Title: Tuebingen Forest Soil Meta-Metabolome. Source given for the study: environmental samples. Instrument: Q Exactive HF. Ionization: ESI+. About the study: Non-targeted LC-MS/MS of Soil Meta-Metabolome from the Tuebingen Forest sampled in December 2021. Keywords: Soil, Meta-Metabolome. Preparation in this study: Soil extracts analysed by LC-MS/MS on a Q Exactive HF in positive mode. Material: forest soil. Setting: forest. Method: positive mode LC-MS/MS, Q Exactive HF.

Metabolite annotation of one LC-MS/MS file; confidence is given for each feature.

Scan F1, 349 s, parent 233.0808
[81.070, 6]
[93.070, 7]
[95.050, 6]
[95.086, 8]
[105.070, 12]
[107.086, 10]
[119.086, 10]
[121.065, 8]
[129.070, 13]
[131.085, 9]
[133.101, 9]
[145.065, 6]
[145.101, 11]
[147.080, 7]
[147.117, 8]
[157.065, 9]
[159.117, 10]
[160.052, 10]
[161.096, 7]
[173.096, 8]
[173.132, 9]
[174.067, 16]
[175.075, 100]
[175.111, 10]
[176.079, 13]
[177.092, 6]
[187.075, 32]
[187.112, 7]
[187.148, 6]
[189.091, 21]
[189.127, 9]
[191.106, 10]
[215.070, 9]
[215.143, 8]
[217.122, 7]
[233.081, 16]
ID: Ion formula C13H13O4+; adduct and structure open.
Peak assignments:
81.070 C6H9+ (loss of C7H4O4)
93.070 C7H9+ (loss of C6H4O4)
95.050 C6H7O+ (loss of C7H6O3)
105.070 C8H9+ (loss of C5H4O4)
119.086 C9H11+ (loss of C4H2O4)
121.065 C8H9O+ (loss of C5H4O3)
129.070 C10H9+ (loss of C3H4O4)
145.065 C10H9O+ (loss of C3H4O3)
157.065 C11H9O+ (loss of C2H4O3)
161.096 C11H13O+ (loss of C2O3)
174.067 C11H10O2+•
175.075 C11H11O2+ (loss of C2H2O2)
177.092 C11H13O2+ (loss of C2O2)
187.075 C12H11O2+ (loss of CH2O2)
189.091 C12H13O2+ (loss of CO2)
215.070 C13H11O3+ (loss of H2O)
233.081 C13H13O4+ precursor

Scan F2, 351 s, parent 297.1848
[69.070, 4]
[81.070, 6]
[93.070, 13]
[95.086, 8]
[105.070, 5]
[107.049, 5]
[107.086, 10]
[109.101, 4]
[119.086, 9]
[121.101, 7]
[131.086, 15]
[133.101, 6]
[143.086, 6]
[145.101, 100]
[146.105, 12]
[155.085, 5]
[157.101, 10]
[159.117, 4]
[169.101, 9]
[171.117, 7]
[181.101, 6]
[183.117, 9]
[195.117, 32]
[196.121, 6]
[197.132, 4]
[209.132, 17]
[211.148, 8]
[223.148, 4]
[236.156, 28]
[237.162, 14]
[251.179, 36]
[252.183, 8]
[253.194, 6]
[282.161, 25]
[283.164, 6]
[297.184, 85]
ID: Ion formula C20H25O2+; adduct and structure open. Likely class: Prenol lipids.
Peak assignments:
69.070 C5H9+
81.070 C6H9+
93.070 C7H9+
95.086 C7H11+
105.070 C8H9+ (loss of C12H16O2)
107.049 C7H7O+ (loss of C13H18O)
107.086 C8H11+ (loss of C12H14O2)
119.086 C9H11+ (loss of C11H14O2)
143.086 C11H11+ (loss of C9H14O2)
155.085 C12H11+ (loss of C8H14O2)
157.101 C12H13+ (loss of C8H12O2)
169.101 C13H13+ (loss of C7H12O2)
171.117 C13H15+ (loss of C7H10O2)
181.101 C14H13+ (loss of C6H12O2)
183.117 C14H15+ (loss of C6H10O2)
195.117 C15H15+ (loss of C5H10O2)
197.132 C15H17+ (loss of C5H8O2)
209.132 C16H17+ (loss of C4H8O2)
211.148 C16H19+ (loss of C4H6O2)
236.156 C18H20+•
251.179 C19H23+ (loss of CH2O2)
297.184 C20H25O2+ precursor

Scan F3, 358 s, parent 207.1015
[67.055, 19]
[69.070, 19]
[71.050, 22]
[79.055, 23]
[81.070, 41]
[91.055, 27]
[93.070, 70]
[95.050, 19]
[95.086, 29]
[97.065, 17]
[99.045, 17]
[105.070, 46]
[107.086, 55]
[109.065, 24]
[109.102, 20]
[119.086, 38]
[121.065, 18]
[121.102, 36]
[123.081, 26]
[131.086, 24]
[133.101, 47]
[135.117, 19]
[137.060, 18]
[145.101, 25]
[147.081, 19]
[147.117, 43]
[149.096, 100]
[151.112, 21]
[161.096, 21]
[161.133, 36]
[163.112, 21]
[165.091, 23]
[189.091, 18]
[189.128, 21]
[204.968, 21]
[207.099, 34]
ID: Tentative composition C12H15O3+.
Peak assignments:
67.055 C5H7+ (loss of C7H8O3)
69.070 C5H9+ (loss of C7H6O3)
71.050 C4H7O+ (loss of C8H8O2)
79.055 C6H7+ (loss of C6H8O3)
81.070 C6H9+ (loss of C6H6O3)
91.055 C7H7+ (loss of C5H8O3)
93.070 C7H9+ (loss of C5H6O3)
95.050 C6H7O+ (loss of C6H8O2)
95.086 C7H11+ (loss of C5H4O3)
97.065 C6H9O+ (loss of C6H6O2)
99.045 C5H7O2+ (loss of C7H8O)
105.070 C8H9+ (loss of C4H6O3)
107.086 C8H11+ (loss of C4H4O3)
109.065 C7H9O+ (loss of C5H6O2)
109.102 C8H13+ (loss of C4H2O3)
119.086 C9H11+ (loss of C3H4O3)
121.065 C8H9O+ (loss of C4H6O2)
135.117 C10H15+ (loss of C2O3)
137.060 C8H9O2+ (loss of C4H6O)
151.112 C10H15O+ (loss of C2O2)
161.096 C11H13O+ (loss of CH2O2)
163.112 C11H15O+ (loss of CO2)
165.091 C10H13O2+ (loss of C2H2O)
189.091 C12H13O2+ (loss of H2O)

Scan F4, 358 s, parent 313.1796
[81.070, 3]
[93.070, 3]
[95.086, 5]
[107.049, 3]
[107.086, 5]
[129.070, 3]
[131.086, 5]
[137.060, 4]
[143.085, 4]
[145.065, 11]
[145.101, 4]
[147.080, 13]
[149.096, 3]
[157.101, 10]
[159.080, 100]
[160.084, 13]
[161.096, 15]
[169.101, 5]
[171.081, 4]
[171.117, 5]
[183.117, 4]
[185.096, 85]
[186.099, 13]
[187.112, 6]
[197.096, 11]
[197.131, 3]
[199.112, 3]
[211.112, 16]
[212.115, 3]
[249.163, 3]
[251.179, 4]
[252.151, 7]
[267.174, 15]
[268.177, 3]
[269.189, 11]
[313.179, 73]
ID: Ion formula C20H25O3+; adduct and structure open. Likely class: Prenol lipids.
Peak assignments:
95.086 C7H11+
107.086 C8H11+
137.060 C8H9O2+ (loss of C12H16O)
143.085 C11H11+ (loss of C9H14O3)
145.065 C10H9O+ (loss of C10H16O2)
157.101 C12H13+ (loss of C8H12O3)
159.080 C11H11O+ (loss of C9H14O2)
161.096 C11H13O+ (loss of C9H12O2)
169.101 C13H13+ (loss of C7H12O3)
171.117 C13H15+ (loss of C7H10O3)
185.096 C13H13O+ (loss of C7H12O2)
187.112 C13H15O+ (loss of C7H10O2)
197.096 C14H13O+ (loss of C6H12O2)
211.112 C15H15O+ (loss of C5H10O2)
313.179 C20H25O3+ precursor

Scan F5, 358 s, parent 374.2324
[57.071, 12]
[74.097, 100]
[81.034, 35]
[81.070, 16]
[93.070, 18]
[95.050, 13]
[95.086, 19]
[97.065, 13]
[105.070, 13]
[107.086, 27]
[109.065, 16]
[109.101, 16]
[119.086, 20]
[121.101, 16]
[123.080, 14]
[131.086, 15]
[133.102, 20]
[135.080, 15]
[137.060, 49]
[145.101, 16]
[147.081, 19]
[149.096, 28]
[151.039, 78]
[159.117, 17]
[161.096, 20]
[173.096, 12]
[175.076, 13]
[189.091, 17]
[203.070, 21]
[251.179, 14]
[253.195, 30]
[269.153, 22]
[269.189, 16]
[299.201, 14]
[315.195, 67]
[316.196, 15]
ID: Ion formula C22H32NO4+; adduct and structure open.
Peak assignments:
57.071 C4H9+
74.097 C4H12N+
81.034 C5H5O+
81.070 C6H9+
93.070 C7H9+
95.050 C6H7O+
95.086 C7H11+
97.065 C6H9O+
105.070 C8H9+
107.086 C8H11+
109.065 C7H9O+
109.101 C8H13+
119.086 C9H11+
137.060 C8H9O2+
151.039 C8H7O3+
161.096 C11H13O+
173.096 C12H13O+
175.076 C11H11O2+ (loss of C11H21NO2)
189.091 C12H13O2+ (loss of C10H19NO2)
203.070 C12H11O3+ (loss of C10H21NO)
253.195 C19H25+ (loss of C3H7NO4)
269.153 C18H21O2+ (loss of C4H11NO2)
299.201 C20H27O2+ (loss of C2H5NO2)

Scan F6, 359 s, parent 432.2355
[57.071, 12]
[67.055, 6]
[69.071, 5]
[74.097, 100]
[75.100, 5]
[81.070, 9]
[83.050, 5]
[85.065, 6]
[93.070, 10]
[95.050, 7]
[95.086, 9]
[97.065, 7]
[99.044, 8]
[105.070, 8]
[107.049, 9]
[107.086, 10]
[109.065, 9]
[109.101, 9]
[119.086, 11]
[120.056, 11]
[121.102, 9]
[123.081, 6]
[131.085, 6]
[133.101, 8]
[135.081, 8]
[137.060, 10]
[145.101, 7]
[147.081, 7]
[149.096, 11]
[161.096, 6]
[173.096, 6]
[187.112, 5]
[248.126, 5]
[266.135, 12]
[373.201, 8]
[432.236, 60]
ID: Ion formula C22H35NNaO6+; adduct and structure open. Another ion of the same compound would help confirm this.
Peak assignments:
57.071 C4H9+
67.055 C5H7+
69.071 C5H9+
74.097 C4H12N+
81.070 C6H9+
83.050 C5H7O+
85.065 C5H9O+
93.070 C7H9+
95.050 C6H7O+
95.086 C7H11+
97.065 C6H9O+
99.044 C5H7O2+
105.070 C8H9+
107.049 C7H7O+
107.086 C8H11+
109.065 C7H9O+
109.101 C8H13+
119.086 C9H11+
137.060 C8H9O2+
161.096 C11H13O+
173.096 C12H13O+
187.112 C13H15O+
248.126 C12H19NNaO3+ (loss of C10H16O3)
373.201 C22H29O5+ (loss of H6NNaO)
432.236 C22H35NNaO6+ precursor

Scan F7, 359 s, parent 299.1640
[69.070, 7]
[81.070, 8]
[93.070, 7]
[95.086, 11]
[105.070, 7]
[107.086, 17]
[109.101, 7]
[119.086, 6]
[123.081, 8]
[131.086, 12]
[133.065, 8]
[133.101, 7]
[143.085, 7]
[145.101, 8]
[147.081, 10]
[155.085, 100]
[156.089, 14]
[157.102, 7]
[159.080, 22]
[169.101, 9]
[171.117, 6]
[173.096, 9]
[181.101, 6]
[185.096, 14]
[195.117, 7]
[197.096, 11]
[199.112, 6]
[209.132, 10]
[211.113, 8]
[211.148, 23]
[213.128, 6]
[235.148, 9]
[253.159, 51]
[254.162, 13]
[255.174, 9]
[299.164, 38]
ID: Ion formula C19H23O3+; adduct and structure open.
Peak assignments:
69.070 C5H9+
81.070 C6H9+
93.070 C7H9+
95.086 C7H11+
105.070 C8H9+ (loss of C11H14O3)
107.086 C8H11+ (loss of C11H12O3)
109.101 C8H13+ (loss of C11H10O3)
119.086 C9H11+ (loss of C10H12O3)
133.065 C9H9O+ (loss of C10H14O2)
143.085 C11H11+ (loss of C8H12O3)
155.085 C12H11+ (loss of C7H12O3)
157.102 C12H13+ (loss of C7H10O3)
159.080 C11H11O+ (loss of C8H12O2)
169.101 C13H13+ (loss of C6H10O3)
171.117 C13H15+ (loss of C6H8O3)
173.096 C12H13O+ (loss of C7H10O2)
181.101 C14H13+ (loss of C5H10O3)
185.096 C13H13O+ (loss of C6H10O2)
195.117 C15H15+ (loss of C4H8O3)
197.096 C14H13O+ (loss of C5H10O2)
199.112 C14H15O+ (loss of C5H8O2)
209.132 C16H17+ (loss of C3H6O3)
211.113 C15H15O+ (loss of C4H8O2)
211.148 C16H19+ (loss of C3H4O3)
213.128 C15H17O+ (loss of C4H6O2)
235.148 C18H19+ (loss of CH2O2 + H2O)
253.159 C18H21O+ (loss of CH2O2)
299.164 C19H23O3+ precursor

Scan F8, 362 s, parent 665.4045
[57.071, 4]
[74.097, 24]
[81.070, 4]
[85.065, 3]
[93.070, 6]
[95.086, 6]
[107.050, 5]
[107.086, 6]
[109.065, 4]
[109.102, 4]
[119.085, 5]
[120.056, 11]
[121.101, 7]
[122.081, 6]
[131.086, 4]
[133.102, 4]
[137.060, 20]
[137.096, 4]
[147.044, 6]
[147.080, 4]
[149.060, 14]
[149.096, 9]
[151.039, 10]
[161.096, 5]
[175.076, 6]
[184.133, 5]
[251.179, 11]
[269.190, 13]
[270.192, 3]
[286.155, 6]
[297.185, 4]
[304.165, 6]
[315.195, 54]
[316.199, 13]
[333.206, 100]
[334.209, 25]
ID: Ion formula C40H57O8+; adduct and structure open. Likely class: Prenol lipids.
Peak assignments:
81.070 C6H9+
93.070 C7H9+
95.086 C7H11+
107.050 C7H7O+
107.086 C8H11+
119.085 C9H11+
137.060 C8H9O2+
147.044 C9H7O2+
149.060 C9H9O2+
151.039 C8H7O3+
161.096 C11H13O+
175.076 C11H11O2+
251.179 C19H23+
269.190 C19H25O+
315.195 C20H27O3+
333.206 C20H29O4+

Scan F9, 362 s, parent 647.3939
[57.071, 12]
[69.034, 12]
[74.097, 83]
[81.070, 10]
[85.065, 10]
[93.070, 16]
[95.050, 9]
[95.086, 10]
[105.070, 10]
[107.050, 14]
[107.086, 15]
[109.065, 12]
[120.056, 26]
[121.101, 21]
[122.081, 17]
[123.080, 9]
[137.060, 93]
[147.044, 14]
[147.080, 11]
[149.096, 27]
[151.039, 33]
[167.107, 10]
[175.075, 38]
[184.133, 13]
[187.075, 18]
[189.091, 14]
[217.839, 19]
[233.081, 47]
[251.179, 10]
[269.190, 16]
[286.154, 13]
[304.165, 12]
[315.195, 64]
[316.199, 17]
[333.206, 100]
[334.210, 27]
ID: Ion formula C40H55O7+; adduct and structure open. Another ion of the same compound would help confirm this.
Peak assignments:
57.071 C4H9+
69.034 C4H5O+
81.070 C6H9+
85.065 C5H9O+
93.070 C7H9+
95.050 C6H7O+
95.086 C7H11+
105.070 C8H9+
107.050 C7H7O+
107.086 C8H11+
109.065 C7H9O+
137.060 C8H9O2+
147.044 C9H7O2+
151.039 C8H7O3+
167.107 C10H15O2+
175.075 C11H11O2+
187.075 C12H11O2+
189.091 C12H13O2+
233.081 C13H13O4+
269.190 C19H25O+
315.195 C20H27O3+
333.206 C20H29O4+

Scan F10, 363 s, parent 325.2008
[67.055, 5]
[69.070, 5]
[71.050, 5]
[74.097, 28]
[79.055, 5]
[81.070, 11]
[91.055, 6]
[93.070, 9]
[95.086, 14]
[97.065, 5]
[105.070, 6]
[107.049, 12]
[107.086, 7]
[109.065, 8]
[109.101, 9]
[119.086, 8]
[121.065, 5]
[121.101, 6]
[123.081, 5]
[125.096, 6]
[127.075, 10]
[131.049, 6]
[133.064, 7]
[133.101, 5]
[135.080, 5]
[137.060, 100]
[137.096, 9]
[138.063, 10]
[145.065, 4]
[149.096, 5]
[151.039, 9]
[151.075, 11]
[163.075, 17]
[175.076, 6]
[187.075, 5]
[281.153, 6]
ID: C18H29O5+; most likely C18H28O5 as [M+H]+. No structure assigned.
Peak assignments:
67.055 C5H7+
69.070 C5H9+
71.050 C4H7O+
79.055 C6H7+
81.070 C6H9+
91.055 C7H7+
93.070 C7H9+
95.086 C7H11+
97.065 C6H9O+
105.070 C8H9+
107.049 C7H7O+
107.086 C8H11+
109.065 C7H9O+
109.101 C8H13+
119.086 C9H11+
121.065 C8H9O+
125.096 C8H13O+
127.075 C7H11O2+ (loss of C11H18O3)
131.049 C9H7O+ (loss of C9H22O4)
133.064 C9H9O+ (loss of C9H20O4)
137.060 C8H9O2+ (loss of C10H20O3)
137.096 C9H13O+ (loss of C9H16O4)
145.065 C10H9O+ (loss of C8H20O4)
151.039 C8H7O3+ (loss of C10H22O2)
151.075 C9H11O2+ (loss of C9H18O3)
163.075 C10H11O2+ (loss of C8H18O3)
175.076 C11H11O2+ (loss of C7H18O3)

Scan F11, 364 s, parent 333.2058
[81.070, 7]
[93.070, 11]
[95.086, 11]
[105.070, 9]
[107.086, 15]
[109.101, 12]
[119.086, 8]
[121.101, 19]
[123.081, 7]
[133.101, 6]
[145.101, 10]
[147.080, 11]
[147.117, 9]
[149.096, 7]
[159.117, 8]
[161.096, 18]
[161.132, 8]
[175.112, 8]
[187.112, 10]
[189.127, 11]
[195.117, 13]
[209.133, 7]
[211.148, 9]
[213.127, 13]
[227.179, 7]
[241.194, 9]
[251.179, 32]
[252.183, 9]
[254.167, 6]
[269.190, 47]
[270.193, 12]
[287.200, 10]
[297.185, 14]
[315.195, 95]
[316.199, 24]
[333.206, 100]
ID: C20H29O4+; most likely C20H28O4 as [M+H]+. No structure assigned.
Peak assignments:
81.070 C6H9+
93.070 C7H9+
95.086 C7H11+
105.070 C8H9+
107.086 C8H11+
109.101 C8H13+
119.086 C9H11+
147.117 C11H15+ (loss of C9H14O4)
161.096 C11H13O+ (loss of C9H16O3)
161.132 C12H17+ (loss of C8H12O4)
175.112 C12H15O+ (loss of C8H14O3)
187.112 C13H15O+ (loss of C7H14O3)
189.127 C13H17O+ (loss of C7H12O3)
213.127 C15H17O+ (loss of C5H12O3)
251.179 C19H23+ (loss of CH6O4)
269.190 C19H25O+ (loss of CH2O2 + H2O)
297.185 C20H25O2+ (loss of 2 H2O)
315.195 C20H27O3+ (loss of H2O)
333.206 C20H29O4+ precursor

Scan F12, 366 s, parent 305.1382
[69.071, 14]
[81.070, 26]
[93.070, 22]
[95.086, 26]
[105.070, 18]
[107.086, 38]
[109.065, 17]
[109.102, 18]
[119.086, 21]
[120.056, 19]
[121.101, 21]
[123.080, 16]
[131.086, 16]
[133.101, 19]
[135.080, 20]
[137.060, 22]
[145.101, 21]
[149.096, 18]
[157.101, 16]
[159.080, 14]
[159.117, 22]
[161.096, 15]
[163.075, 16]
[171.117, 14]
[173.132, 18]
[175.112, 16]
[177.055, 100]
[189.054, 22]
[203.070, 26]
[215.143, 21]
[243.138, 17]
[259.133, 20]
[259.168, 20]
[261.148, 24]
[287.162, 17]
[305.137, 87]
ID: Ion formula C17H21O5+; adduct and structure open.
Peak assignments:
69.071 C5H9+
81.070 C6H9+
93.070 C7H9+
95.086 C7H11+
105.070 C8H9+
107.086 C8H11+ (loss of C9H10O5)
109.065 C7H9O+ (loss of C10H12O4)
109.102 C8H13+ (loss of C9H8O5)
119.086 C9H11+ (loss of C8H10O5)
137.060 C8H9O2+ (loss of C9H12O3)
157.101 C12H13+ (loss of C5H8O5)
159.080 C11H11O+ (loss of C6H10O4)
161.096 C11H13O+ (loss of C6H8O4)
163.075 C10H11O2+ (loss of C7H10O3)
171.117 C13H15+ (loss of C4H6O5)
173.132 C13H17+ (loss of C4H4O5)
175.112 C12H15O+ (loss of C5H6O4)
177.055 C10H9O3+ (loss of C7H12O2)
189.054 C11H9O3+ (loss of C6H12O2)
203.070 C12H11O3+ (loss of C5H10O2)
215.143 C15H19O+ (loss of C2H2O4)
243.138 C16H19O2+ (loss of CH2O3)
259.133 C16H19O3+ (loss of CH2O2)
261.148 C16H21O3+ (loss of CO2)
305.137 C17H21O5+ precursor

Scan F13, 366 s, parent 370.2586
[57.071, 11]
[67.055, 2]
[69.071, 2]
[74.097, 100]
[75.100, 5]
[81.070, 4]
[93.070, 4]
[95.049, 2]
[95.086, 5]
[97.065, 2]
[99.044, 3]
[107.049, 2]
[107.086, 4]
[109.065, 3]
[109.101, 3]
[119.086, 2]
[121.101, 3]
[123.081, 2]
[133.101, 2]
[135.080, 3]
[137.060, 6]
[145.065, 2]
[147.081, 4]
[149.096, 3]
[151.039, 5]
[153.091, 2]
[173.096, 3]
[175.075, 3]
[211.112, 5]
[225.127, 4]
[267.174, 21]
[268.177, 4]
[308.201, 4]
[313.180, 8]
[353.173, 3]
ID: Ion formula C20H36NO5+; adduct and structure open.
Peak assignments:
57.071 C4H9+
81.070 C6H9+
95.086 C7H11+
137.060 C8H9O2+
151.039 C8H7O3+

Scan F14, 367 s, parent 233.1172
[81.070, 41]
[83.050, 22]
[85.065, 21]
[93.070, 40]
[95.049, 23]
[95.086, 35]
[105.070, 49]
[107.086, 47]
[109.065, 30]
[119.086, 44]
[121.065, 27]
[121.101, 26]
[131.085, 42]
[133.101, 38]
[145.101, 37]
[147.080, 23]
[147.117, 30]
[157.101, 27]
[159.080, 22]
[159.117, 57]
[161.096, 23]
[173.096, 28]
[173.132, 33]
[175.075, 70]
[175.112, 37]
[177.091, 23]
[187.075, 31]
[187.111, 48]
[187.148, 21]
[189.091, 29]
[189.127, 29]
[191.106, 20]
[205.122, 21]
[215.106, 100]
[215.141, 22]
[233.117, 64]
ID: Ion formula C14H17O3+; adduct and structure open.
Peak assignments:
81.070 C6H9+ (loss of C8H8O3)
83.050 C5H7O+ (loss of C9H10O2)
85.065 C5H9O+ (loss of C9H8O2)
93.070 C7H9+ (loss of C7H8O3)
95.049 C6H7O+ (loss of C8H10O2)
95.086 C7H11+ (loss of C7H6O3)
105.070 C8H9+ (loss of C6H8O3)
107.086 C8H11+ (loss of C6H6O3)
109.065 C7H9O+ (loss of C7H8O2)
119.086 C9H11+ (loss of C5H6O3)
121.065 C8H9O+ (loss of C6H8O2)
147.117 C11H15+ (loss of C3H2O3)
157.101 C12H13+ (loss of C2H4O3)
159.080 C11H11O+ (loss of C3H6O2)
161.096 C11H13O+ (loss of C3H4O2)
173.096 C12H13O+ (loss of C2H4O2)
175.075 C11H11O2+ (loss of C3H6O)
175.112 C12H15O+ (loss of C2H2O2)
177.091 C11H13O2+ (loss of C3H4O)
187.075 C12H11O2+ (loss of C2H6O)
187.111 C13H15O+ (loss of CH2O2)
189.091 C12H13O2+ (loss of C2H4O)
189.127 C13H17O+ (loss of CO2)
191.106 C12H15O2+ (loss of C2H2O)
205.122 C13H17O2+ (loss of CO)
215.106 C14H15O2+ (loss of H2O)
233.117 C14H17O3+ precursor

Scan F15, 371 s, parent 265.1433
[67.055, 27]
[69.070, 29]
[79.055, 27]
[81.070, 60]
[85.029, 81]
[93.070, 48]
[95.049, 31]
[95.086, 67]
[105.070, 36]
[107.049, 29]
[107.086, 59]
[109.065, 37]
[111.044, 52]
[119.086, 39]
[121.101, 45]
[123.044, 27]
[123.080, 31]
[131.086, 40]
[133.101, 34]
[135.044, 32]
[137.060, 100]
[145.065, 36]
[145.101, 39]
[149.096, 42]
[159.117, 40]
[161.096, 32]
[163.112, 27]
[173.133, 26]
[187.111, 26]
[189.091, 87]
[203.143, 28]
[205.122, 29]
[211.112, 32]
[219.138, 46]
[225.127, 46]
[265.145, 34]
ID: Ion formula C15H21O4+; adduct and structure open.
Peak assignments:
67.055 C5H7+ (loss of C10H14O4)
69.070 C5H9+ (loss of C10H12O4)
79.055 C6H7+ (loss of C9H14O4)
81.070 C6H9+ (loss of C9H12O4)
85.029 C4H5O2+ (loss of C11H16O2)
93.070 C7H9+ (loss of C8H12O4)
95.049 C6H7O+ (loss of C9H14O3)
95.086 C7H11+ (loss of C8H10O4)
105.070 C8H9+ (loss of C7H12O4)
107.049 C7H7O+ (loss of C8H14O3)
107.086 C8H11+ (loss of C7H10O4)
109.065 C7H9O+ (loss of C8H12O3)
111.044 C6H7O2+ (loss of C9H14O2)
119.086 C9H11+ (loss of C6H10O4)
123.044 C7H7O2+ (loss of C8H14O2)
135.044 C8H7O2+ (loss of C7H14O2)
137.060 C8H9O2+ (loss of C7H12O2)
145.065 C10H9O+ (loss of C5H12O3)
161.096 C11H13O+ (loss of C4H8O3)
163.112 C11H15O+ (loss of C4H6O3)
173.133 C13H17+ (loss of C2H4O4)
187.111 C13H15O+ (loss of C2H6O3)
189.091 C12H13O2+ (loss of C3H8O2)
203.143 C14H19O+ (loss of CH2O3)
205.122 C13H17O2+ (loss of C2H4O2)
211.112 C15H15O+ (loss of 3 H2O)
219.138 C14H19O2+ (loss of CH2O2)
265.145 C15H21O4+ precursor

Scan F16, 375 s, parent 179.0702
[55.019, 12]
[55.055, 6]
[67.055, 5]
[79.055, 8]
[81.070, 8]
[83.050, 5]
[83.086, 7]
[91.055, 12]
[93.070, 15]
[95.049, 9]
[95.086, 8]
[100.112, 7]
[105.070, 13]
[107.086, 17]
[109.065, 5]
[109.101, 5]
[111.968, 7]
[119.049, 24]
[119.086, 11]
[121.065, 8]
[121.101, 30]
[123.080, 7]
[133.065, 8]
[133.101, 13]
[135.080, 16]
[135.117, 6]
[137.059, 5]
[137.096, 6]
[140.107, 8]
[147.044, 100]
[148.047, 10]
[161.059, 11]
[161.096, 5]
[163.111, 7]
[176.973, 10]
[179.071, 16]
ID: Ion formula C10H11O3+; adduct and structure open.
Peak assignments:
55.019 C3H3O+ (loss of C7H8O2)
55.055 C4H7+ (loss of C6H4O3)
67.055 C5H7+ (loss of C5H4O3)
79.055 C6H7+ (loss of C4H4O3)
81.070 C6H9+ (loss of C4H2O3)
83.050 C5H7O+ (loss of C5H4O2)
91.055 C7H7+ (loss of C3H4O3)
93.070 C7H9+ (loss of C3H2O3)
95.049 C6H7O+ (loss of C4H4O2)
95.086 C7H11+ (loss of C3O3)
105.070 C8H9+ (loss of C2H2O3)
107.086 C8H11+ (loss of C2O3)
109.065 C7H9O+ (loss of C3H2O2)
119.049 C8H7O+ (loss of C2H4O2)
121.065 C8H9O+ (loss of C2H2O2)
133.065 C9H9O+ (loss of CH2O2)
137.059 C8H9O2+ (loss of C2H2O)
147.044 C9H7O2+ (loss of CH4O)
161.059 C10H9O2+ (loss of H2O)
179.071 C10H11O3+ precursor

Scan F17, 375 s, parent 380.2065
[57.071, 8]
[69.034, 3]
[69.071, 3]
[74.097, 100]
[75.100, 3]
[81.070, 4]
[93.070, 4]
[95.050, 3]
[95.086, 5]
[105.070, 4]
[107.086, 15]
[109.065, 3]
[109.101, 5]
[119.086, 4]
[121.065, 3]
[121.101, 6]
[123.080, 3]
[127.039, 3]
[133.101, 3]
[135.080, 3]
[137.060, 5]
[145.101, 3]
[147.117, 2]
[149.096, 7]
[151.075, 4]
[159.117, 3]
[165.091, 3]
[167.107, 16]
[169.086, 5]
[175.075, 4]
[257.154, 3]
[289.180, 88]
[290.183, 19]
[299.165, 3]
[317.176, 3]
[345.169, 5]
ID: Ion formula C20H30NO6+; adduct and structure open.
Peak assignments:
57.071 C4H9+
81.070 C6H9+
93.070 C7H9+
95.086 C7H11+
107.086 C8H11+
109.101 C8H13+
119.086 C9H11+
137.060 C8H9O2+
167.107 C10H15O2+
169.086 C9H13O3+
289.180 C18H25O3+ (loss of C2H5NO3)

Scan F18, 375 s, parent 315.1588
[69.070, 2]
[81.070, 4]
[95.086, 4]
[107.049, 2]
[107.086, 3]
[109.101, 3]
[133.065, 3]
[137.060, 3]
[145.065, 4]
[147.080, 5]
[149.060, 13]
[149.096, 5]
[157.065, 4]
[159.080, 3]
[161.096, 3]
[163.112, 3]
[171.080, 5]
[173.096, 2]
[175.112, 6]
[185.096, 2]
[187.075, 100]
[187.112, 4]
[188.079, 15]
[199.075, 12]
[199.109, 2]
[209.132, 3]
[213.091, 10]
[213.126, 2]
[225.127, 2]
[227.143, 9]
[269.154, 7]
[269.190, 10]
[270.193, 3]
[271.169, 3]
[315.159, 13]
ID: Ion formula C19H23O4+; adduct and structure open. Likely class: Prenol lipids.
Peak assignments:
81.070 C6H9+
149.060 C9H9O2+ (loss of C10H14O2)
157.065 C11H9O+ (loss of C8H14O3)
171.080 C12H11O+ (loss of C7H12O3)
175.112 C12H15O+ (loss of C7H8O3)
187.075 C12H11O2+ (loss of C7H12O2)
187.112 C13H15O+ (loss of C6H8O3)
199.075 C13H11O2+ (loss of C6H12O2)
213.091 C14H13O2+ (loss of C5H10O2)
227.143 C16H19O+ (loss of C3H4O3)
269.154 C18H21O2+ (loss of CH2O2)
315.159 C19H23O4+ precursor
